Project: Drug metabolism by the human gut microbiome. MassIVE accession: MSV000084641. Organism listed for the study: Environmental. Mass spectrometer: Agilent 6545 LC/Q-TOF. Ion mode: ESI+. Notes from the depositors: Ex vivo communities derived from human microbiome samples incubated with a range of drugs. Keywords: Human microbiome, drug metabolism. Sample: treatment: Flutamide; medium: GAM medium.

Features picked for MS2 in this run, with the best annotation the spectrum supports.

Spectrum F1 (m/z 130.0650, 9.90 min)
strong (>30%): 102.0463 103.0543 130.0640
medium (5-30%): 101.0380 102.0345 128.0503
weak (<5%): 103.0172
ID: Composition C9H8N+; not identified further. (p = 0.98).
Peaks: 101.0380 C8H5+; 102.0345 C7H4N+; 103.0543 C8H7+; 130.0640 C9H8N+ (precursor)

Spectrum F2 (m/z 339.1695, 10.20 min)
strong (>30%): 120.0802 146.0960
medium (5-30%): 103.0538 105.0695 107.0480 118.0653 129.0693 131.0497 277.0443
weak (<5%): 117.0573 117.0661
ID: Composition C20H23N2O3+; not identified further. Class: Carboxylic acids and derivatives. (p = 0.99).
Peaks: 103.0538 C8H7+; 105.0695 C8H9+; 107.0480 C7H7O+; 118.0653 C8H8N+; 120.0802 C8H10N+; 129.0693 C10H9+; 131.0497 C9H7O+; 146.0960 C10H12N+

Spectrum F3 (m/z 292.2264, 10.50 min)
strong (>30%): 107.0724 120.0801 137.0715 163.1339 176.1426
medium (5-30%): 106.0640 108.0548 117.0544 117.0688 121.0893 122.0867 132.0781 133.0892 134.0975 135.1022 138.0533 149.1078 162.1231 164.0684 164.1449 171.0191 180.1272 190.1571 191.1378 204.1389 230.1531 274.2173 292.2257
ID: Ion C18H30NO2+, likely [M+H]+ of C18H29NO2; structure open. (p = 0.98).
Peaks: 106.0640 C7H8N+; 117.0688 C9H9+; 120.0801 C8H10N+; 134.0975 C9H12N+; 176.1426 C12H18N+; 190.1571 C13H20N+; 204.1389 C13H18NO+; 230.1531 C15H20NO+; 274.2173 C18H28NO+; 292.2257 C18H30NO2+ (precursor)

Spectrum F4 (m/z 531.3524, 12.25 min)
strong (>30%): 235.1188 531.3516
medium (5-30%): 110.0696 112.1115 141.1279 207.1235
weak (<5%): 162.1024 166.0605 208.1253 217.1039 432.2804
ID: No confident match or formula.

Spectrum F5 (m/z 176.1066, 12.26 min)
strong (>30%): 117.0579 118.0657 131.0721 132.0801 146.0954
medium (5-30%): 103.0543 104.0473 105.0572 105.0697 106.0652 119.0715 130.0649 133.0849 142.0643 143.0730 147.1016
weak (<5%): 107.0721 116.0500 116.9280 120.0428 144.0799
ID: Ion C11H14NO+, likely [M+H]+ of C11H13NO; structure open. (p = 0.91).
Peaks: 103.0543 C8H7+; 105.0697 C8H9+; 106.0652 C7H8N+; 118.0657 C8H8N+; 130.0649 C9H8N+; 132.0801 C9H10N+; 142.0643 C10H8N+; 146.0954 C10H12N+
